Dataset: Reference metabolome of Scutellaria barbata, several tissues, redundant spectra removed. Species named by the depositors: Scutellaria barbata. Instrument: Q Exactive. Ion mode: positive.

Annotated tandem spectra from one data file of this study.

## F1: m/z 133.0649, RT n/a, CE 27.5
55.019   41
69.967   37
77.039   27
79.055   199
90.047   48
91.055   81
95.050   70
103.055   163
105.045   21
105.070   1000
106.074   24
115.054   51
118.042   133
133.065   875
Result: C9H9O+; most likely C9H8O as [M+H]+. No structure assigned.
Ranked candidates for C9H8O [M+H]+: 6-methyl-1-benzofuran, Cc1ccc2ccoc2c1: 0.04 | 4-Methylbenzofuran, Cc1cccc2occc12: 0.03 | 5-methyl-1-benzofuran, Cc1ccc2occc2c1: 0.03 | something else: 0.90
Fragment ions: m/z 133.065 C9H9O+ precursor | m/z 118.042 C8H6O+• | m/z 115.054 C9H7+ loss of H2O | m/z 105.070 C8H9+ loss of CO | m/z 103.055 C8H7+ loss of CH2O | m/z 95.050 C6H7O+ loss of C3H2 | m/z 91.055 C7H7+ loss of C2H2O | m/z 79.055 C6H7+ loss of C3H2O | m/z 55.019 C3H3O+ loss of C6H6

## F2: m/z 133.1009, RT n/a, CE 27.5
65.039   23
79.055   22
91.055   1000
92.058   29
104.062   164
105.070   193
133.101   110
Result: Composition C10H13+; not identified further.
Fragment ions: m/z 133.101 C10H13+ precursor | m/z 105.070 C8H9+ loss of C2H4 | m/z 104.062 C8H8+• | m/z 91.055 C7H7+ loss of C3H6

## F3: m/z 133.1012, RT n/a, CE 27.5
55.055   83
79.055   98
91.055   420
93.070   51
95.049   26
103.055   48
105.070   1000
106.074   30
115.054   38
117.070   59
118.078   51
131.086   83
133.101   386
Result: Composition C10H13+; not identified further.
Fragment ions: m/z 133.101 C10H13+ precursor | m/z 117.070 C9H9+ loss of CH4 | m/z 105.070 C8H9+ loss of C2H4 | m/z 103.055 C8H7+ loss of C2H6 | m/z 93.070 C7H9+ loss of C3H4 | m/z 91.055 C7H7+ loss of C3H6 | m/z 79.055 C6H7+ loss of C4H6 | m/z 55.055 C4H7+ loss of C6H6

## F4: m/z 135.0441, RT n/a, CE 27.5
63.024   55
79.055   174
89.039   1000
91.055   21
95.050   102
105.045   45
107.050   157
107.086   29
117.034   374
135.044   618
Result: Composition C8H7O2+; not identified further.
Fragment ions: m/z 135.044 C8H7O2+ precursor | m/z 117.034 C8H5O+ loss of H2O | m/z 107.050 C7H7O+ loss of CO | m/z 89.039 C7H5+ loss of CH2O2 | m/z 79.055 C6H7+ loss of C2O2 | m/z 63.024 C5H3+ loss of C3H4O2

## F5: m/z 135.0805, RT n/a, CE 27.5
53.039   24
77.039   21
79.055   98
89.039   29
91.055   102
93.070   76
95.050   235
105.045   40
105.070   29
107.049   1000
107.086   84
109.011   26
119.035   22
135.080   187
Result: Composition C9H11O+; not identified further. Class: Phenol ethers.
Fragment ions: m/z 135.080 C9H11O+ precursor | m/z 107.086 C8H11+ loss of CO | m/z 107.049 C7H7O+ loss of C2H4 | m/z 95.050 C6H7O+ loss of C3H4 | m/z 93.070 C7H9+ loss of C2H2O | m/z 91.055 C7H7+ loss of C2H4O | m/z 79.055 C6H7+ loss of C3H4O

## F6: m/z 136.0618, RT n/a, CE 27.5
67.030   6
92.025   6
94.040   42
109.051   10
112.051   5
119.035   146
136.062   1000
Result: Composition C5H6N5+; not identified further.
Fragment ions: m/z 136.062 C5H6N5+ precursor | m/z 119.035 C5H3N4+ loss of NH3 | m/z 109.051 C4H5N4+ loss of HCN | m/z 94.040 C4H4N3+ loss of CH2N2 | m/z 92.025 C4H2N3+ loss of CH4N2 | m/z 67.030 C3H3N2+ loss of C2H3N3

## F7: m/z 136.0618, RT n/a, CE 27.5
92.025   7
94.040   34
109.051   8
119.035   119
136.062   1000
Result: Composition C5H6N5+; not identified further.
Fragment ions: m/z 136.062 C5H6N5+ precursor | m/z 119.035 C5H3N4+ loss of NH3 | m/z 109.051 C4H5N4+ loss of HCN | m/z 94.040 C4H4N3+ loss of CH2N2 | m/z 92.025 C4H2N3+ loss of CH4N2

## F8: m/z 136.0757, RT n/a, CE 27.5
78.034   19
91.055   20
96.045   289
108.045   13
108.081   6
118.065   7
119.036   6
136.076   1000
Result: Composition C8H10NO+; not identified further.
Fragment ions: m/z 136.076 C8H10NO+ precursor | m/z 108.045 C6H6NO+ loss of C2H4 | m/z 96.045 C5H6NO+ loss of C3H4 | m/z 91.055 C7H7+ loss of CH3NO | m/z 78.034 C5H4N+ loss of C3H6O

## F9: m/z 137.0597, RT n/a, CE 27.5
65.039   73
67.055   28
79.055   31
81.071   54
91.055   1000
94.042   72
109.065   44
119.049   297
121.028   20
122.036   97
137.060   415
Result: C8H9O2+; most likely C8H8O2 as [M+H]+. No structure assigned.
Ranked candidates for C8H8O2 [M+H]+: 3,4-Dihydroxystyrene, C=Cc1ccc(O)c(O)c1: 0.16 | 2-hydroxy-3-methylcyclohepta-2,4,6-trien-1-one, Cc1ccccc(=O)c1O: 0.04 | 2'-Hydroxyacetophenone, CC(=O)c1ccccc1O: 0.03 | Phenylacetic acid, O=C(O)Cc1ccccc1: 0.03 | something else: 0.74
Fragment ions: m/z 137.060 C8H9O2+ precursor | m/z 119.049 C8H7O+ loss of H2O | m/z 109.065 C7H9O+ loss of CO | m/z 91.055 C7H7+ loss of CH2O2 | m/z 81.071 C6H9+ loss of C2O2 | m/z 65.039 C5H5+ loss of C3H4O2

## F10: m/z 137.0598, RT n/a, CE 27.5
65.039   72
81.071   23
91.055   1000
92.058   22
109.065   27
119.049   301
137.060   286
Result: C8H9O2+; most likely C8H8O2 as [M+H]+. No structure assigned.
Ranked candidates for C8H8O2 [M+H]+: 3,4-Dihydroxystyrene, C=Cc1ccc(O)c(O)c1: 0.16 | 2-hydroxy-3-methylcyclohepta-2,4,6-trien-1-one, Cc1ccccc(=O)c1O: 0.04 | 2'-Hydroxyacetophenone, CC(=O)c1ccccc1O: 0.03 | Phenylacetic acid, O=C(O)Cc1ccccc1: 0.03 | something else: 0.74
Fragment ions: m/z 137.060 C8H9O2+ precursor | m/z 119.049 C8H7O+ loss of H2O | m/z 91.055 C7H7+ loss of CH2O2 | m/z 65.039 C5H5+ loss of C3H4O2

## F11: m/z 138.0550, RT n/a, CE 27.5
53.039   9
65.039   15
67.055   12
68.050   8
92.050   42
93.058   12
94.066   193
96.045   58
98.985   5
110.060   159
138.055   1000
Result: Composition C7H8NO2+; not identified further. Class: Pyridines and derivatives.
Fragment ions: m/z 138.055 C7H8NO2+ precursor | m/z 110.060 C6H8NO+ loss of CO | m/z 96.045 C5H6NO+ loss of C2H2O | m/z 94.066 C6H8N+ loss of CO2 | m/z 92.050 C6H6N+ loss of CH2O2 | m/z 68.050 C4H6N+ loss of C3H2O2 | m/z 67.055 C5H7+ loss of C2HNO2 | m/z 65.039 C5H5+ loss of C2H3NO2 | m/z 53.039 C4H5+ loss of C3H3NO2

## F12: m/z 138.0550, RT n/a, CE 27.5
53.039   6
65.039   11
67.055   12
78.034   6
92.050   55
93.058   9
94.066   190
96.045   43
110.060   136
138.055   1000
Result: Composition C7H8NO2+; not identified further. Class: Pyridines and derivatives.
Fragment ions: m/z 138.055 C7H8NO2+ precursor | m/z 110.060 C6H8NO+ loss of CO | m/z 96.045 C5H6NO+ loss of C2H2O | m/z 94.066 C6H8N+ loss of CO2 | m/z 92.050 C6H6N+ loss of CH2O2 | m/z 67.055 C5H7+ loss of C2HNO2 | m/z 65.039 C5H5+ loss of C2H3NO2

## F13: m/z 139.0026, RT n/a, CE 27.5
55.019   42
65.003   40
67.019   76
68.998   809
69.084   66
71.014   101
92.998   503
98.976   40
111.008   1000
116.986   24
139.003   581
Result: Composition C6H3O4+; not identified further.
Ranked candidates for C6H4O5 [M+H-H2O]+: 2-hydroxy-6-oxopyran-4-carboxylic acid, O=C(O)c1cc(O)oc(=O)c1: 0.05 | 4-hydroxy-6-oxopyran-3-carboxylic acid, O=C(O)c1coc(=O)cc1O: 0.05 | 4-hydroxy-6-oxopyran-2-carboxylic acid, O=C(O)c1cc(O)cc(=O)o1: 0.04 | something else: 0.86
Fragment ions: m/z 139.003 C6H3O4+ precursor | m/z 111.008 C5H3O3+ loss of CO | m/z 68.998 C3HO2+ loss of C3H2O2 | m/z 67.019 C4H3O+ loss of C2O3 | m/z 65.003 C4HO+ loss of C2H2O3 | m/z 55.019 C3H3O+ loss of C3O3

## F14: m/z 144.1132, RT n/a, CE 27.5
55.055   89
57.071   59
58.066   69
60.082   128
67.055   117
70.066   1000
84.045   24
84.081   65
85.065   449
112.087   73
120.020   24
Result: Composition C6H14N3O+; not identified further.
Ranked candidates for C6H13N3O [M+H]+: 2-methoxypyrrolidine-1-carboximidamide, COC1CCCN1C(=N)N: 0.39 | something else: 0.61
Fragment ions: m/z 112.087 C5H10N3+ loss of CH4O | m/z 85.065 C5H9O+ loss of CH5N3 | m/z 84.081 C5H10N+ loss of CH4N2O | m/z 70.066 C4H8N+ loss of C2H6N2O | m/z 67.055 C5H7+ loss of CH7N3O | m/z 60.082 C3H10N+ loss of C3H4N2O | m/z 58.066 C3H8N+ loss of C3H6N2O | m/z 57.071 C4H9+ loss of C2H5N3O | m/z 55.055 C4H7+ loss of C2H7N3O

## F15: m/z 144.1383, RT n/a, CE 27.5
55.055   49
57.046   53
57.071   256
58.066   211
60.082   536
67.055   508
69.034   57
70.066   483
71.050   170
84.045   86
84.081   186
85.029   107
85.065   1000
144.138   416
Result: Composition C8H18NO+; not identified further.
Ranked candidates for C8H18NO [M]+: trimethyl(5-oxopentyl)azanium, C[N+](C)(C)CCCCC=O: 0.10 | N,N,N-trimethyl-N-(4-oxopentyl)ammonium, CC(=O)CCC[N+](C)(C)C: 0.06 | CC(CC=O)C[N+](C)(C)C (in silico): 0.03 | something else: 0.81
Fragment ions: m/z 144.138 C8H18NO+ precursor | m/z 85.065 C5H9O+ loss of C3H9N | m/z 84.081 C5H10N+ loss of C3H8O | m/z 71.050 C4H7O+ loss of C4H11N | m/z 70.066 C4H8N+ loss of C4H10O | m/z 69.034 C4H5O+ loss of C4H13N | m/z 67.055 C5H7+ loss of C3H11NO | m/z 60.082 C3H10N+ loss of C5H8O | m/z 58.066 C3H8N+ loss of C5H10O | m/z 57.071 C4H9+ loss of C4H9NO | m/z 55.055 C4H7+ loss of C4H11NO

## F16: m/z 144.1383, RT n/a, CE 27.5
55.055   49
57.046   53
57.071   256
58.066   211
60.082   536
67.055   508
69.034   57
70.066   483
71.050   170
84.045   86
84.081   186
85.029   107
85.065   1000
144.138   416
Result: Composition C8H18NO+; not identified further.
Ranked candidates for C8H18NO [M]+: trimethyl(5-oxopentyl)azanium, C[N+](C)(C)CCCCC=O: 0.10 | N,N,N-trimethyl-N-(4-oxopentyl)ammonium, CC(=O)CCC[N+](C)(C)C: 0.06 | CC(CC=O)C[N+](C)(C)C (in silico): 0.03 | something else: 0.81
Fragment ions: m/z 144.138 C8H18NO+ precursor | m/z 85.065 C5H9O+ loss of C3H9N | m/z 84.081 C5H10N+ loss of C3H8O | m/z 71.050 C4H7O+ loss of C4H11N | m/z 70.066 C4H8N+ loss of C4H10O | m/z 69.034 C4H5O+ loss of C4H13N | m/z 67.055 C5H7+ loss of C3H11NO | m/z 60.082 C3H10N+ loss of C5H8O | m/z 58.066 C3H8N+ loss of C5H10O | m/z 57.071 C4H9+ loss of C4H9NO | m/z 55.055 C4H7+ loss of C4H11NO

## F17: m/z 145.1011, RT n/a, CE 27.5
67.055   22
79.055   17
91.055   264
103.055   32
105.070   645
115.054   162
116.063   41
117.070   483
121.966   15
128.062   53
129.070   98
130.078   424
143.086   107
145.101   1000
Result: Composition C11H13+; not identified further.
Fragment ions: m/z 145.101 C11H13+ precursor | m/z 130.078 C10H10+• | m/z 129.070 C10H9+ loss of CH4 | m/z 117.070 C9H9+ loss of C2H4 | m/z 115.054 C9H7+ loss of C2H6 | m/z 105.070 C8H9+ loss of C3H4 | m/z 103.055 C8H7+ loss of C3H6 | m/z 91.055 C7H7+ loss of C4H6

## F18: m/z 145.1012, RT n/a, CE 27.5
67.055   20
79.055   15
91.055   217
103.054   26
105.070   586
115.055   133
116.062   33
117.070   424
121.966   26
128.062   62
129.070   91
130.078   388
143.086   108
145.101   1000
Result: Composition C11H13+; not identified further.
Fragment ions: m/z 145.101 C11H13+ precursor | m/z 130.078 C10H10+• | m/z 129.070 C10H9+ loss of CH4 | m/z 117.070 C9H9+ loss of C2H4 | m/z 115.055 C9H7+ loss of C2H6 | m/z 105.070 C8H9+ loss of C3H4 | m/z 103.054 C8H7+ loss of C3H6 | m/z 91.055 C7H7+ loss of C4H6

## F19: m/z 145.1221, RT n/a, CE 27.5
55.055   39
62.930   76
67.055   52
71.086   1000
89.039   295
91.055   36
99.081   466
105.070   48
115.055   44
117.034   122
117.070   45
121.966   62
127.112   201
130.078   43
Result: C8H17O2+; most likely C8H16O2 as [M+H]+. No structure assigned.
Fragment ions: m/z 127.112 C8H15O+ loss of H2O | m/z 99.081 C6H11O+ loss of C2H6O | m/z 71.086 C5H11+ loss of C3H6O2 | m/z 67.055 C5H7+ loss of C3H10O2

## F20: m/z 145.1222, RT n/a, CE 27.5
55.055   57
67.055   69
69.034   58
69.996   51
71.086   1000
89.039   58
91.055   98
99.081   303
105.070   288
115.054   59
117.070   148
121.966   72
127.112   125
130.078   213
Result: C8H17O2+; most likely C8H16O2 as [M+H]+. No structure assigned.
Fragment ions: m/z 127.112 C8H15O+ loss of H2O | m/z 99.081 C6H11O+ loss of C2H6O | m/z 71.086 C5H11+ loss of C3H6O2 | m/z 69.034 C4H5O+ loss of C4H12O | m/z 67.055 C5H7+ loss of C3H10O2 | m/z 55.055 C4H7+ loss of C4H10O2

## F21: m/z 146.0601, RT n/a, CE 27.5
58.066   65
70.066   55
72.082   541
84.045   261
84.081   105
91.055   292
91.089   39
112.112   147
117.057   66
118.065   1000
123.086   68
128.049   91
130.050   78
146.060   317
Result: Composition C9H8NO+; not identified further.
Fragment ions: m/z 146.060 C9H8NO+ precursor | m/z 128.049 C9H6N+ loss of H2O | m/z 118.065 C8H8N+ loss of CO | m/z 91.055 C7H7+ loss of C2HNO

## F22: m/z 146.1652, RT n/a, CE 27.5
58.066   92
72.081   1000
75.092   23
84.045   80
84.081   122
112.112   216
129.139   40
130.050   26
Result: [M+H]+ of C7H19N3: spermidine, NCCCCNCCCN. Class: Organonitrogen compounds.
Ranked candidates for C7H19N3 [M+H]+: spermidine, NCCCCNCCCN: 0.93 | something else: 0.07
Fragment ions: m/z 129.139 C7H17N2+ loss of NH3 | m/z 72.081 C4H10N+ loss of C3H10N2 | m/z 58.066 C3H8N+ loss of C4H12N2

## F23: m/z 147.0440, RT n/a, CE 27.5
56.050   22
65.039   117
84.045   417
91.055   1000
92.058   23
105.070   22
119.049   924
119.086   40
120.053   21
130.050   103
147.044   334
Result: Composition C9H7O2+; not identified further.
Fragment ions: m/z 147.044 C9H7O2+ precursor | m/z 119.049 C8H7O+ loss of CO | m/z 91.055 C7H7+ loss of C2O2 | m/z 65.039 C5H5+ loss of C4H2O2

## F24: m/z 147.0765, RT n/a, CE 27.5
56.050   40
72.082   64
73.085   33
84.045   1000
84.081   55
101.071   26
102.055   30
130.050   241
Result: Level 2: Glutamine | C5H10N2O3 | [M+H]+ | OC(=O)C(N)CCC(=N)O No standard was run, so an isomer is possible.
Fragment ions: m/z 130.050 C5H8NO3+ loss of NH3 | m/z 102.055 C4H8NO2+ loss of CH3NO | m/z 101.071 C4H9N2O+ loss of CH2O2 | m/z 84.045 C4H6NO+ loss of CH5NO2 | m/z 56.050 C3H6N+ loss of C2H5NO3

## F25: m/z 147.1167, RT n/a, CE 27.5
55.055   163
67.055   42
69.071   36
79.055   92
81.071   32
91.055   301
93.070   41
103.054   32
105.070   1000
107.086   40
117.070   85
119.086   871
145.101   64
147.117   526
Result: Composition C11H15+; not identified further.
Fragment ions: m/z 147.117 C11H15+ precursor | m/z 119.086 C9H11+ loss of C2H4 | m/z 117.070 C9H9+ loss of C2H6 | m/z 107.086 C8H11+ loss of C3H4 | m/z 105.070 C8H9+ loss of C3H6 | m/z 93.070 C7H9+ loss of C4H6 | m/z 91.055 C7H7+ loss of C4H8 | m/z 79.055 C6H7+ loss of C5H8 | m/z 67.055 C5H7+ loss of C6H8 | m/z 55.055 C4H7+ loss of C7H8

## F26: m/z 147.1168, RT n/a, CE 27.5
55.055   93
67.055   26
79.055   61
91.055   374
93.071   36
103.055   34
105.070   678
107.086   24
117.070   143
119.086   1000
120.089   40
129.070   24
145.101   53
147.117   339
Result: Composition C11H15+; not identified further.
Fragment ions: m/z 147.117 C11H15+ precursor | m/z 119.086 C9H11+ loss of C2H4 | m/z 117.070 C9H9+ loss of C2H6 | m/z 105.070 C8H9+ loss of C3H6 | m/z 91.055 C7H7+ loss of C4H8 | m/z 79.055 C6H7+ loss of C5H8 | m/z 55.055 C4H7+ loss of C7H8

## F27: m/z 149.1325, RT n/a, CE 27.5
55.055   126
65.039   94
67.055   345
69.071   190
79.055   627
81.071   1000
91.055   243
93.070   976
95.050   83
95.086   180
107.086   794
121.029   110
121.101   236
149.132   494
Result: Composition C11H17+; not identified further.
Fragment ions: m/z 149.132 C11H17+ precursor | m/z 121.101 C9H13+ loss of C2H4 | m/z 107.086 C8H11+ loss of C3H6 | m/z 95.086 C7H11+ loss of C4H6 | m/z 93.070 C7H9+ loss of C4H8 | m/z 91.055 C7H7+ loss of C4H10 | m/z 81.071 C6H9+ loss of C5H8 | m/z 79.055 C6H7+ loss of C5H10 | m/z 69.071 C5H9+ loss of C6H8 | m/z 67.055 C5H7+ loss of C6H10 | m/z 65.039 C5H5+ loss of C6H12 | m/z 55.055 C4H7+ loss of C7H10

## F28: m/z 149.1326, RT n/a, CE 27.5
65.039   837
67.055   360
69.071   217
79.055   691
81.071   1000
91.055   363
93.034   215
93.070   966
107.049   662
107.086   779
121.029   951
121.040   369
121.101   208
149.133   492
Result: Composition C11H17+; not identified further.
Fragment ions: m/z 149.133 C11H17+ precursor | m/z 121.101 C9H13+ loss of C2H4 | m/z 107.086 C8H11+ loss of C3H6 | m/z 93.070 C7H9+ loss of C4H8 | m/z 91.055 C7H7+ loss of C4H10 | m/z 81.071 C6H9+ loss of C5H8 | m/z 79.055 C6H7+ loss of C5H10 | m/z 69.071 C5H9+ loss of C6H8 | m/z 67.055 C5H7+ loss of C6H10 | m/z 65.039 C5H5+ loss of C6H12

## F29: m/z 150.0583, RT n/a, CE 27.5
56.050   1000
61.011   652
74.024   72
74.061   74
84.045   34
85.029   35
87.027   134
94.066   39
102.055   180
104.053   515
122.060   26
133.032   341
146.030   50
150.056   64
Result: [M+H]+ of C5H11NO2S: Methionine, CSCCC(N)C(=O)O. Class: Carboxylic acids and derivatives.
Ranked candidates for C5H11NO2S [M+H]+: Methionine, CSCCC(N)C(=O)O: 0.93 | something else: 0.07
Fragment ions: m/z 133.032 C5H9O2S+ loss of NH3 | m/z 104.053 C4H10NS+ loss of CH2O2 | m/z 102.055 C4H8NO2+ loss of CH4S | m/z 87.027 C4H7S+ loss of CH5NO2 | m/z 74.061 C3H8NO+ loss of C2H4OS | m/z 74.024 C2H4NO2+ loss of C3H8S | m/z 61.011 C2H5S+ loss of C3H7NO2 | m/z 56.050 C3H6N+ loss of C2H6O2S

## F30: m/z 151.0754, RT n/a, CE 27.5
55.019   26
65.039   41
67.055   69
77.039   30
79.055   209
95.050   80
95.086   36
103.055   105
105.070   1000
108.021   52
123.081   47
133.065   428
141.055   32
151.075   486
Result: C9H11O2+; most likely C9H10O2 as [M+H]+. No structure assigned.
Ranked candidates for C9H10O2 [M+H]+: Hydrocinnamic acid, O=C(O)CCc1ccccc1: 0.30 | CC(=O)c1cc(C)ccc1O: 0.05 | something else: 0.65
Fragment ions: m/z 151.075 C9H11O2+ precursor | m/z 133.065 C9H9O+ loss of H2O | m/z 123.081 C8H11O+ loss of CO | m/z 105.070 C8H9+ loss of CH2O2 | m/z 103.055 C8H7+ loss of CH4O2 | m/z 95.050 C6H7O+ loss of C3H4O | m/z 79.055 C6H7+ loss of C3H4O2 | m/z 67.055 C5H7+ loss of C4H4O2 | m/z 65.039 C5H5+ loss of C4H6O2
